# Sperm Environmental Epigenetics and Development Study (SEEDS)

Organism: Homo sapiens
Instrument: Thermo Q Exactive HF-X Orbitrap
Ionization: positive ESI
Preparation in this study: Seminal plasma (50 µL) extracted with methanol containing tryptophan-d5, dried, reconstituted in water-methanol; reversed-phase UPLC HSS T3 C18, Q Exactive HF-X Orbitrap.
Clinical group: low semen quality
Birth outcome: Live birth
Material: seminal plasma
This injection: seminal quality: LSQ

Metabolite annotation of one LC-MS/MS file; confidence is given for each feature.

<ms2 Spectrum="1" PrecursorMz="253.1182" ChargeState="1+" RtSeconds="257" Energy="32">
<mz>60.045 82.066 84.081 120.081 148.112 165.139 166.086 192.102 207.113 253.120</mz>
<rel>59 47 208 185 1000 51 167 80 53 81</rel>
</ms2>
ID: Tentative composition C12H17N2O4+.
Annotated peaks: 60.045: C2H6NO+ (loss of C10H11NO3); 82.066: C5H8N+ (loss of C7H9NO4); 84.081: C5H10N+ (loss of C7H7NO4); 120.081: C8H10N+ (loss of C4H7NO4); 148.112: C10H14N+ (loss of C2H3NO4); 165.139: C10H17N2+ (loss of C2O4); 166.086: C9H12NO2+ (loss of C3H5NO2); 192.102: C11H14NO2+ (loss of CH3NO2); 207.113: C11H15N2O2+ (loss of CH2O2); 253.120: precursor

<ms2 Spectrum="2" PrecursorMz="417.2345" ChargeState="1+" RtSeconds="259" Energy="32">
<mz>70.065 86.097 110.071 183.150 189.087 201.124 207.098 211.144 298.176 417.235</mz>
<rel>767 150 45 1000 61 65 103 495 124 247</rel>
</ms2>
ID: Ion C18H33N4O7+, likely [M+H]+ of C18H32N4O7; structure open.
Annotated peaks: 70.065: C4H8N+; 86.097: C5H12N+; 110.071: C5H8N3+; 183.150: C10H19N2O+; 189.087: C7H13N2O4+; 201.124: C9H17N2O3+; 207.098: C7H15N2O5+; 211.144: C11H19N2O2+; 298.176: C14H24N3O4+ (loss of C4H9NO3); 417.235: precursor
Possible structures for C18H32N4O7 [M+H]+ (probability): CC(C)CC(NC(=O)C1CCCN1)C(=O)NC(CO)C(=O)NC(C(=O)O)C(C)O (in silico), p=0.12; CCC(C)C(NC(=O)C1CCCN1)C(=O)NC(CO)C(=O)NC(C(=O)O)C(C)O (in silico), p=0.06; none of these, p=0.82

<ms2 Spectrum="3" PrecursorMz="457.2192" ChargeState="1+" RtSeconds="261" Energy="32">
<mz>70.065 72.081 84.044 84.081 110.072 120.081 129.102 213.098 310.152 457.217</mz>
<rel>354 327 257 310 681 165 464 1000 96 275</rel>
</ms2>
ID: Ion C22H29N6O5+, likely [M+H]+ of C22H28N6O5; structure open. Class: Polypeptides.
Annotated peaks: 70.065: C4H8N+; 72.081: C4H10N+; 84.044: C4H6NO+; 84.081: C5H10N+; 110.072: C5H8N3+; 120.081: C8H10N+; 129.102: C6H13N2O+; 213.098: C8H13N4O3+; 310.152: C13H20N5O4+ (loss of C9H9NO); 457.217: precursor
Possible structures for C22H28N6O5 [M+H]+ (probability): NC(Cc1ccccc1)C(=O)N1CCCC1C(=O)NC(Cc1cnc[nH]1)C(=O)NCC(=O)O (in silico), p=0.22; none of these, p=0.78

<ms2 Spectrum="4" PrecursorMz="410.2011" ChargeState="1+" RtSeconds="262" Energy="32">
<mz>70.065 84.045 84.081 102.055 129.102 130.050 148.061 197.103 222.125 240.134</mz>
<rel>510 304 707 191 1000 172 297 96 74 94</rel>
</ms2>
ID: Ion C16H29N5NaO6+, likely [M+Na]+ of C16H29N5O6; structure open. This ion alone may not settle the call.
Annotated peaks: 70.065: C4H8N+; 84.045: C4H6NO+; 84.081: C5H10N+; 102.055: C4H8NO2+; 129.102: C6H13N2O+; 130.050: C5H8NO3+; 148.061: C5H10NO4+; 197.103: C8H13N4O2+; 240.134: C11H18N3O3+ (loss of C5H11N2NaO3)

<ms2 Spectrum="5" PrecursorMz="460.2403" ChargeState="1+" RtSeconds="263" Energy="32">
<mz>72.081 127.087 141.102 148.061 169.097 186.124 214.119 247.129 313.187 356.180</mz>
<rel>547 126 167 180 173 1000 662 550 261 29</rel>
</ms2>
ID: Ion C19H34N5O8+, likely [M+H]+ of C19H33N5O8; structure open. Class: Polypeptides.
Annotated peaks: 72.081: C4H10N+; 127.087: C6H11N2O+; 141.102: C7H13N2O+; 148.061: C5H10NO4+; 169.097: C8H13N2O2+; 186.124: C8H16N3O2+; 214.119: C9H16N3O3+; 247.129: C10H19N2O5+; 313.187: C14H25N4O4+ (loss of C5H9NO4)
Possible structures for C19H33N5O8 [M+H]+ (probability): CC(C)C(NC(=O)C(N)CC(N)=O)C(=O)NC(C(=O)NC(CCC(=O)O)C(=O)O)C(C)C (in silico), p=0.19; none of these, p=0.81

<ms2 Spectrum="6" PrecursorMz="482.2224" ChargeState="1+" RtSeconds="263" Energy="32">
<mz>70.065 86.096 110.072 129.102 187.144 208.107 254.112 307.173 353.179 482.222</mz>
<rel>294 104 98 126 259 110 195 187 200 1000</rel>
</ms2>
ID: Ion C19H33N5NaO8+, likely [M+Na]+ of C19H33N5O8; structure open.
Annotated peaks: 70.065: C4H8N+; 86.096: C5H12N+; 110.072: C5H8N3+; 129.102: C6H13N2O+; 187.144: C9H19N2O2+; 254.112: C9H17N3NaO4+; 353.179: C14H26N4NaO5+ (loss of C5H7NO3); 482.222: precursor
Possible structures for C19H33N5O8 [M+Na]+ (probability): CC(C)C(NC(=O)C(N)CC(N)=O)C(=O)NC(C(=O)NC(CCC(=O)O)C(=O)O)C(C)C (in silico), p=0.18; none of these, p=0.82

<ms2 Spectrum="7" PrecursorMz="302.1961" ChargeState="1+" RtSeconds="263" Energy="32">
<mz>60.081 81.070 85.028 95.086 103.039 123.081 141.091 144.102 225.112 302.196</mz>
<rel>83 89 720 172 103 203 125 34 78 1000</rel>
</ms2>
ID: acylcarnitine; CAR 8:1;O; C15H27NO5; [M+H]+. Only the carbons, unsaturation and extra oxygens of the chain are known.
Annotated peaks: 60.081: C3H10N+; 81.070: C6H9+; 85.028: C4H5O2+; 95.086: C7H11+; 103.039: C4H7O3+ (loss of C11H21NO2); 123.081: C8H11O+ (loss of C7H17NO4); 141.091: C8H13O2+ (loss of C7H15NO3); 144.102: C7H14NO2+ (loss of C8H14O3); 225.112: C12H17O4+ (loss of C3H11NO); 302.196: precursor

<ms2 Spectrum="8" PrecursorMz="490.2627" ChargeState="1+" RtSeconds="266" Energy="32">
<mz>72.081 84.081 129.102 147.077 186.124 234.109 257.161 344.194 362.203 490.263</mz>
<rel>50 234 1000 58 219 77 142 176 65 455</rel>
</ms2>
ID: Ion C19H36N7O8+, likely [M+H]+ of C19H35N7O8; structure open.
Annotated peaks: 72.081: C4H10N+; 84.081: C5H10N+; 129.102: C6H13N2O+; 147.077: C5H11N2O3+; 186.124: C8H16N3O2+; 234.109: C8H16N3O5+; 257.161: C11H21N4O3+; 344.194: C14H26N5O5+ (loss of C5H10N2O3); 362.203: C14H28N5O6+ (loss of C5H8N2O2); 490.263: precursor
